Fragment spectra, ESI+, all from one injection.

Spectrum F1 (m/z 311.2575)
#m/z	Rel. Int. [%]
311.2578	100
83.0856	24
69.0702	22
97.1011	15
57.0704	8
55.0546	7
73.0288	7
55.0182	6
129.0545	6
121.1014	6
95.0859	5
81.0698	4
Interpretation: The ion is C19H35O3+. Eluted at 6.3 min.
Annotated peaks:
311.2578 = precursor
129.0545 = C6H9O3+ (loss of C13H26)
121.1014 = C9H13+ (loss of C10H22O3)
97.1011 = C7H13+
95.0859 = C7H11+
83.0856 = C6H11+
81.0698 = C6H9+
73.0288 = C3H5O2+
69.0702 = C5H9+
57.0704 = C4H9+
55.0546 = C4H7+
55.0182 = C3H3O+

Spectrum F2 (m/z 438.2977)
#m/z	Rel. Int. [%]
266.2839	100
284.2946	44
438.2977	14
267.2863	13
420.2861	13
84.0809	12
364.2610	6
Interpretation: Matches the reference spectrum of LPE O-16:1: C21H44NO6P, ion [M+H]+. Eluted at 6.4 min.
Annotated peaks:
438.2977 = precursor
420.2861 = C21H43NO5P+ (loss of H2O)
364.2610 = C18H39NO4P+ (loss of C3H6O2)
284.2946 = C18H38NO+ (loss of C3H7O5P)
266.2839 = C18H36N+ (loss of C3H9O6P)
84.0809 = C5H10N+

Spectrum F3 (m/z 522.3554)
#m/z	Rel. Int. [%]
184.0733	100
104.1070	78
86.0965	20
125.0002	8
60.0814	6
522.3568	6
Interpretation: [M+H]+ of LPC 18:1, C26H52NO7P (rule-based lipid annotation). Eluted at 6.4 min.
Annotated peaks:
522.3568 = precursor
184.0733 = C5H15NO4P+
125.0002 = C2H6O4P+
104.1070 = C5H14NO+
86.0965 = C5H12N+
60.0814 = C3H10N+

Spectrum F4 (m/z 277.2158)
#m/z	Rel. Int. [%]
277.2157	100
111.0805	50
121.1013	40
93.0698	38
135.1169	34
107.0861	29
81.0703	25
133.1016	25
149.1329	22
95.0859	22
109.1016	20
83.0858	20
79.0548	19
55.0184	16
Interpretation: The ion is C18H29O2+. Eluted at 6.4 min.
Annotated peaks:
277.2157 = precursor
149.1329 = C11H17+ (loss of C7H12O2)
135.1169 = C10H15+ (loss of C8H14O2)
133.1016 = C10H13+ (loss of C8H16O2)
121.1013 = C9H13+ (loss of C9H16O2)
111.0805 = C7H11O+ (loss of C11H18O)
109.1016 = C8H13+ (loss of C10H16O2)
107.0861 = C8H11+ (loss of C10H18O2)
95.0859 = C7H11+ (loss of C11H18O2)
93.0698 = C7H9+ (loss of C11H20O2)
83.0858 = C6H11+ (loss of C12H18O2)
81.0703 = C6H9+ (loss of C12H20O2)
79.0548 = C6H7+ (loss of C12H22O2)
55.0184 = C3H3O+

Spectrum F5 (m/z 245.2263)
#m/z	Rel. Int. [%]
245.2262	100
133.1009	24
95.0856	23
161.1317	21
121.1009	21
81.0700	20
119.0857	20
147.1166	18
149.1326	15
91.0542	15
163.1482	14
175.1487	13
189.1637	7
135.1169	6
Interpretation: The ion is C18H29+. Eluted at 6.4 min.
Chance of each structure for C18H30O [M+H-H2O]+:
octadeca-7,9,12,15-tetraen-6-ol, CCC=CCC=CCC=CC=CC(O)CCCCC, p=0.26
octadeca-3,6,10,12-tetraen-9-ol, CCC=CCC=CCC(O)C=CC=CCCCCC, p=0.06
octadeca-4,6,9,12-tetraen-3-ol, CCCCCC=CCC=CCC=CC=CC(O)CC, p=0.04
other, p=0.64
Annotated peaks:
245.2262 = precursor
189.1637 = C14H21+ (loss of C4H8)
175.1487 = C13H19+ (loss of C5H10)
163.1482 = C12H19+ (loss of C6H10)
161.1317 = C12H17+ (loss of C6H12)
149.1326 = C11H17+ (loss of C7H12)
147.1166 = C11H15+ (loss of C7H14)
135.1169 = C10H15+ (loss of C8H14)
133.1009 = C10H13+ (loss of C8H16)
121.1009 = C9H13+ (loss of C9H16)
119.0857 = C9H11+ (loss of C9H18)
95.0856 = C7H11+ (loss of C11H18)
91.0542 = C7H7+ (loss of C11H22)
81.0700 = C6H9+ (loss of C12H20)

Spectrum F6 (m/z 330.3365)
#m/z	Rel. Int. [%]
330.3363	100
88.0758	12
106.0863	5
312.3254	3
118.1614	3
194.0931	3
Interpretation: The ion is C20H44NO2+. Eluted at 6.5 min.
Chance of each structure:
eicosanoate, CCCCCCCCCCCCCCCCCCCC(=O)O as [M+NH4]+, p=0.30
2-[hexadecyl(2-hydroxyethyl)amino]ethanol, CCCCCCCCCCCCCCCCN(CCO)CCO as [M+H]+, p=0.09
Methyl nonadecanoate, CCCCCCCCCCCCCCCCCCC(=O)OC as [M+NH4]+, p=0.05
other, p=0.56
Annotated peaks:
330.3363 = precursor
312.3254 = C20H42NO+ (loss of H2O)
106.0863 = C4H12NO2+
88.0758 = C4H10NO+

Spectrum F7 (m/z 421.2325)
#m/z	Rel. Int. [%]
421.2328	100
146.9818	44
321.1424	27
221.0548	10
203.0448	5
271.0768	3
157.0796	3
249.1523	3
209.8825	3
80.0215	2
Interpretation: Likely formula C18H39O7P ([M+Na]+, ion C18H39NaO7P+). Eluted at 6.5 min.
Chance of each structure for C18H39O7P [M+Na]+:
Tri(butoxyethyl)phosphate, CCCCOCCOP(=O)(OCCOCCCC)OCCOCCCC, p=0.17
other, p=0.83
Annotated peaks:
421.2328 = precursor
221.0548 = C6H15NaO5P+
203.0448 = C6H13NaO4P+
146.9818 = C2H5NaO4P+

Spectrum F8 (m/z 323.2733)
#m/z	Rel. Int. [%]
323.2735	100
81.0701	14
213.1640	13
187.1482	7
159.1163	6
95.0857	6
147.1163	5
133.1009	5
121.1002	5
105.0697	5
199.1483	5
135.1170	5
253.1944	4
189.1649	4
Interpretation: Tentative composition C24H35+. Eluted at 6.6 min.
Annotated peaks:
323.2735 = precursor
253.1944 = C19H25+ (loss of C5H10)
213.1640 = C16H21+ (loss of C8H14)
199.1483 = C15H19+ (loss of C9H16)
187.1482 = C14H19+ (loss of C10H16)
159.1163 = C12H15+ (loss of C12H20)
147.1163 = C11H15+ (loss of C13H20)
135.1170 = C10H15+ (loss of C14H20)
133.1009 = C10H13+ (loss of C14H22)
121.1002 = C9H13+
105.0697 = C8H9+
95.0857 = C7H11+
81.0701 = C6H9+

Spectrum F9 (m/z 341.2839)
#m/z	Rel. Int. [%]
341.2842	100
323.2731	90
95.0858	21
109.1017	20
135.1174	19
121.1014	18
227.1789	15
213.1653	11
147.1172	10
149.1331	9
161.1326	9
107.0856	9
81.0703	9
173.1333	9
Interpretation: The ion is C24H37O+. Eluted at 6.6 min.
Annotated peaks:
341.2842 = precursor
323.2731 = C24H35+ (loss of H2O)
227.1789 = C17H23+ (loss of C7H14O)
173.1333 = C13H17+ (loss of C11H20O)
161.1326 = C12H17+ (loss of C12H20O)
149.1331 = C11H17+ (loss of C13H20O)
147.1172 = C11H15+ (loss of C13H22O)
135.1174 = C10H15+
121.1014 = C9H13+
109.1017 = C8H13+
107.0856 = C8H11+
95.0858 = C7H11+
81.0703 = C6H9+

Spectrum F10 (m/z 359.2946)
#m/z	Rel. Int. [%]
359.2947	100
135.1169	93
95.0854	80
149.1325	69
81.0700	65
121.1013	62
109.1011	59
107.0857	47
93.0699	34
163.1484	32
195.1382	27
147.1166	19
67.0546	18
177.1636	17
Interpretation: C24H40O3, seen as [M+H-H2O]+. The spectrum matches Lithocholic acid, CC(CCC(=O)O)C1CCC2C3CCC4CC(O)CCC4(C)C3CCC12C (MSI level 2). Eluted at 6.6 min.
Annotated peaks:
359.2947 = precursor
195.1382 = C12H19O2+ (loss of C12H20)
177.1636 = C13H21+ (loss of C11H18O2)
163.1484 = C12H19+ (loss of C12H20O2)
149.1325 = C11H17+
147.1166 = C11H15+
135.1169 = C10H15+
121.1013 = C9H13+
109.1011 = C8H13+
107.0857 = C8H11+
95.0854 = C7H11+
93.0699 = C7H9+
81.0700 = C6H9+
67.0546 = C5H7+

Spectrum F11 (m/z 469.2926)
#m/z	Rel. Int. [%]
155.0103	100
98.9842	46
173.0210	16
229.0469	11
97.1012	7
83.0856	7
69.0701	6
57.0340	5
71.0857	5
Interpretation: [M+H]+ of LPG O-16:1, C22H45O8P. Eluted at 6.6 min.
Annotated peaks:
229.0469 = C6H14O7P+
173.0210 = C3H10O6P+
155.0103 = C3H8O5P+
98.9842 = H4O4P+
97.1012 = C7H13+
83.0856 = C6H11+
71.0857 = C5H11+
69.0701 = C5H9+
57.0340 = C3H5O+

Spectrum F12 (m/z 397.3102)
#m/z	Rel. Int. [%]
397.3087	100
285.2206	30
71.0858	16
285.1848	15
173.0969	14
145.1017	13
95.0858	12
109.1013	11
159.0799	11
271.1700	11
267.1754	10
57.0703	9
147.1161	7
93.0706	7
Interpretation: The ion is C27H41O2+. Eluted at 6.7 min.
Annotated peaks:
397.3087 = precursor
285.2206 = C20H29O+ (loss of C7H12O)
285.1848 = C19H25O2+ (loss of C8H16)
271.1700 = C18H23O2+ (loss of C9H18)
267.1754 = C19H23O+ (loss of C8H18O)
173.0969 = C12H13O+
159.0799 = C11H11O+
147.1161 = C11H15+
145.1017 = C11H13+
109.1013 = C8H13+
95.0858 = C7H11+
93.0706 = C7H9+
71.0858 = C5H11+
57.0703 = C4H9+

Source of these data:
Organism: Rattus
Acquired on: Q Exactive
Preparation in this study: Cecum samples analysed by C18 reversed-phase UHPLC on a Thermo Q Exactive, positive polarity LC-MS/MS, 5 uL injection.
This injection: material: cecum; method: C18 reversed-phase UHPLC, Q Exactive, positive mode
Dataset: SEED - Rat Cecum
MassIVE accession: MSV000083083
